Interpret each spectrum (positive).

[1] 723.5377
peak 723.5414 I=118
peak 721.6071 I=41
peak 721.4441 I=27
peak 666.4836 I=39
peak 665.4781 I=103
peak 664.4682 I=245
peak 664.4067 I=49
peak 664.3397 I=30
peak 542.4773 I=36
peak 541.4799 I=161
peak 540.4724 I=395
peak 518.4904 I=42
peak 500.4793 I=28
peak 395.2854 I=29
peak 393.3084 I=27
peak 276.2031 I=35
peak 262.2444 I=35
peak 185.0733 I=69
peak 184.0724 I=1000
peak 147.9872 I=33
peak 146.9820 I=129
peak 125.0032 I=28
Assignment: The ion is C39H77N2NaO6P+. RT 8.2 min.
Peak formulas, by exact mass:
- 146.9820 = C2H5NaO4P+
- 664.4682 = C36H68NNaO6P+ (loss of C3H9N)
- 723.5414 = C39H77N2NaO6P+ (precursor)

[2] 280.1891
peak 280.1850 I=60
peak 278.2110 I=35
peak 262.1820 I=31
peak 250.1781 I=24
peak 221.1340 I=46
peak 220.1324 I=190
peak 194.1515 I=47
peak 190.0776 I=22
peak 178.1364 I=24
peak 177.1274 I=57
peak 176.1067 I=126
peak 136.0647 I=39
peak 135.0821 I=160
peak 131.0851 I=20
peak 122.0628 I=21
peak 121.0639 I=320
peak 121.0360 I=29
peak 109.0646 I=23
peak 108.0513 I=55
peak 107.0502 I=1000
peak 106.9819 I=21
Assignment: The ion is C16H26NO3+. RT 3.9 min.
Peak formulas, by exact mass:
- 107.0502 = C7H7O+
- 121.0639 = C8H9O+
- 176.1067 = C11H14NO+
- 177.1274 = C12H17O+
- 220.1324 = C13H18NO2+ (loss of C3H8O)

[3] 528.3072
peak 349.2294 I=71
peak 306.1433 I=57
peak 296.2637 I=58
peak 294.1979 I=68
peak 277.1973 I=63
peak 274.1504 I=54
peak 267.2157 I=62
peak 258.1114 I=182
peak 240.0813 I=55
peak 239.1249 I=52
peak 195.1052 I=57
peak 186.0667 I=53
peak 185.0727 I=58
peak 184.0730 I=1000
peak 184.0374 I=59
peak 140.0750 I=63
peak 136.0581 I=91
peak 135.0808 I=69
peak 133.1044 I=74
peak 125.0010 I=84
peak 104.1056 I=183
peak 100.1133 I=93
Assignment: LPC 19:5, C27H46NO7P, [M+H]+; lysophosphatidylcholine by its class-specific fragments. Double-bond position and branching are not determined. RT 5.5 min.
Peak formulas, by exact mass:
- 100.1133 = C6H14N+
- 104.1056 = C5H14NO+
- 125.0010 = C2H6O4P+
- 135.0808 = C9H11O+
- 184.0374 = C4H11NO5P+
- 240.0813 = C18H10N+
- 277.1973 = C21H25+

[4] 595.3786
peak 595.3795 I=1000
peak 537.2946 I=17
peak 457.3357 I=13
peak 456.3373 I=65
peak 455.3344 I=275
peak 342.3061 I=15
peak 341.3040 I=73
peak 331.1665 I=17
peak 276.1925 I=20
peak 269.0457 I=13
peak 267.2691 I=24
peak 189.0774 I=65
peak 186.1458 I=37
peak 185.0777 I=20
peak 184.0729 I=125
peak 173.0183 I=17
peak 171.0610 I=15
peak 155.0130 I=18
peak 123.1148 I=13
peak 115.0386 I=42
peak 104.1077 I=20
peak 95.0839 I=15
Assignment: No confident match or formula. RT 6.5 min.

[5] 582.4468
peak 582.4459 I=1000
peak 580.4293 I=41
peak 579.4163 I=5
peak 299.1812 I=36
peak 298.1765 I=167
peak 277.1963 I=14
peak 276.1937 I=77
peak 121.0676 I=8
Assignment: C35H61NNaO4+; most likely C35H61NO4 as [M+Na]+. No structure assigned. RT 9.0 min.
Peak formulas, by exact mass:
- 298.1765 = C17H25NNaO2+
- 582.4459 = C35H61NNaO4+ (precursor)

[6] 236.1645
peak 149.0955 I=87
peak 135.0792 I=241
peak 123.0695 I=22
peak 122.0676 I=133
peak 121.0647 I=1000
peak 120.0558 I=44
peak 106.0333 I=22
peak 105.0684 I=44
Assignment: The ion is C14H22NO2+. RT 4.7 min.
Peak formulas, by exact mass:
- 121.0647 = C8H9O+
- 135.0792 = C9H11O+
- 149.0955 = C10H13O+ (loss of C4H9NO)

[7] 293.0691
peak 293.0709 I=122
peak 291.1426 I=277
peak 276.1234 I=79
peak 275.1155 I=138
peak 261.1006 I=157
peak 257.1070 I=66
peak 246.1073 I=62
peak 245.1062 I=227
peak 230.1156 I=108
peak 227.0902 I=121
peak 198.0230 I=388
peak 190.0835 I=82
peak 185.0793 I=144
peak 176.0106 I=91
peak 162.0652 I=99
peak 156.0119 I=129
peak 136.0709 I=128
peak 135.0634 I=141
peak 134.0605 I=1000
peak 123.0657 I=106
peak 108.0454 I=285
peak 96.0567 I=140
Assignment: Best structure, with high confidence: N4-Acetylsulfadiazine, CC(=O)Nc1ccc(S(=O)(=O)Nc2ncccn2)cc1 (C12H12N4O3S, [M+H]+). Class: Benzene and substituted derivatives. RT 2.4 min.
Peak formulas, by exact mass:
- 108.0454 = C6H6NO+
- 123.0657 = C5H7N4+
- 134.0605 = C8H8NO+
- 156.0119 = C6H6NO2S+
- 162.0652 = C8H8N3O+
- 198.0230 = C8H8NO3S+ (loss of C4H5N3)
- 293.0709 = C12H13N4O3S+ (precursor)
Chance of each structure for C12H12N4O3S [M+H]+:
- 96% N4-Acetylsulfadiazine, CC(=O)Nc1ccc(S(=O)(=O)Nc2ncccn2)cc1
- 4% something else

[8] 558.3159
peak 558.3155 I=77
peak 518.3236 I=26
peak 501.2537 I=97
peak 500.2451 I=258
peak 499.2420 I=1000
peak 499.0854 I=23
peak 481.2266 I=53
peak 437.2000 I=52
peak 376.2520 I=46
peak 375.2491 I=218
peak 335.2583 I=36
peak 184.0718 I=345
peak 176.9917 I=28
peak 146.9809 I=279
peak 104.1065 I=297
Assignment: Lipid PC 18:1 (C26H50NO8P, [M+Na]+); chains and positions are not fixed. RT 4.9 min.
Peak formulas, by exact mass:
- 104.1065 = C5H14NO+
- 146.9809 = C2H5NaO4P+
- 375.2491 = C21H36NaO4+
- 499.2420 = C23H41NaO8P+ (loss of C3H9N)
- 558.3155 = C26H50NNaO8P+ (precursor)

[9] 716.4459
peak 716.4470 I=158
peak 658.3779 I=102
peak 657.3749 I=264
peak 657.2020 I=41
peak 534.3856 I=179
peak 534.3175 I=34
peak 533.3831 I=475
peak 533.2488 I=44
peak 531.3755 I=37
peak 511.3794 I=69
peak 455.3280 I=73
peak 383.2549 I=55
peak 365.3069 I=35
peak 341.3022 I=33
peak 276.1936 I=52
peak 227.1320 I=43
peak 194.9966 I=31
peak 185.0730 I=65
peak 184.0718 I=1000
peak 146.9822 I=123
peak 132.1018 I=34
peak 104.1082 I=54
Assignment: The ion is C35H68NNaO10P+. This ion alone may not settle the call. RT 7.0 min.
Peak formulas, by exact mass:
- 104.1082 = C5H14NO+
- 146.9822 = C2H5NaO4P+
- 533.2488 = C23H43NaO10P+
- 657.3749 = C32H59NaO10P+ (loss of C3H9N)
- 716.4470 = C35H68NNaO10P+ (precursor)

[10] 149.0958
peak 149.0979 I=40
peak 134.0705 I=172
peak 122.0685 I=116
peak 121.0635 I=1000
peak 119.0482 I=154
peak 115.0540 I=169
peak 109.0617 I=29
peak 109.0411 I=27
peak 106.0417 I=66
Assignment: The ion is C10H13O+. RT 3.5 min.
Peak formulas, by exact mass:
- 115.0540 = C9H7+ (loss of CH6O)
- 119.0482 = C8H7O+ (loss of C2H6)
- 121.0635 = C8H9O+ (loss of C2H4)
Chance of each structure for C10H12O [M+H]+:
- 21% Anethole, CC=Cc1ccc(OC)cc1
- 79% something else

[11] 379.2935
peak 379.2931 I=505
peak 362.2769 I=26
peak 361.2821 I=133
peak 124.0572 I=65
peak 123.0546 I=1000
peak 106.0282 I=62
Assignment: Formula only (level 4): C22H38N2O3, [M+H]+. RT 5.3 min.
Peak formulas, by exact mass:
- 106.0282 = C6H4NO+
- 123.0546 = C6H7N2O+
- 361.2821 = C22H37N2O2+ (loss of H2O)
- 379.2931 = C22H39N2O3+ (precursor)

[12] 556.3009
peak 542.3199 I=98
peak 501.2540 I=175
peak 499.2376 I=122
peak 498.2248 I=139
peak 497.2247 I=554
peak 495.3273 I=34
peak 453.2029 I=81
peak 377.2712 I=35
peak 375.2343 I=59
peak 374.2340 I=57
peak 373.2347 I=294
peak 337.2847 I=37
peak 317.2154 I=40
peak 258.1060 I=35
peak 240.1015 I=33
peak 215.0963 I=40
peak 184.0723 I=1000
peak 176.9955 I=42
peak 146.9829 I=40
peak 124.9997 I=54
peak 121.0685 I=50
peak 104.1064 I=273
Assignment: The ion is C26H48NNaO8P+. Class: Glycerophospholipids. RT 5.1 min.
Peak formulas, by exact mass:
- 104.1064 = C5H14NO+
- 453.2029 = C21H35NaO7P+
- 497.2247 = C23H39NaO8P+ (loss of C3H9N)
- 498.2248 = C22H38NNaO8P+ (loss of C4H10)

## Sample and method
Source given for the study: animalia
Acquired on: maXis
Preparation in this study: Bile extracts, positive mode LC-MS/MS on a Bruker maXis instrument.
Method: positive mode LC-MS/MS, maXis
Material: bile
Data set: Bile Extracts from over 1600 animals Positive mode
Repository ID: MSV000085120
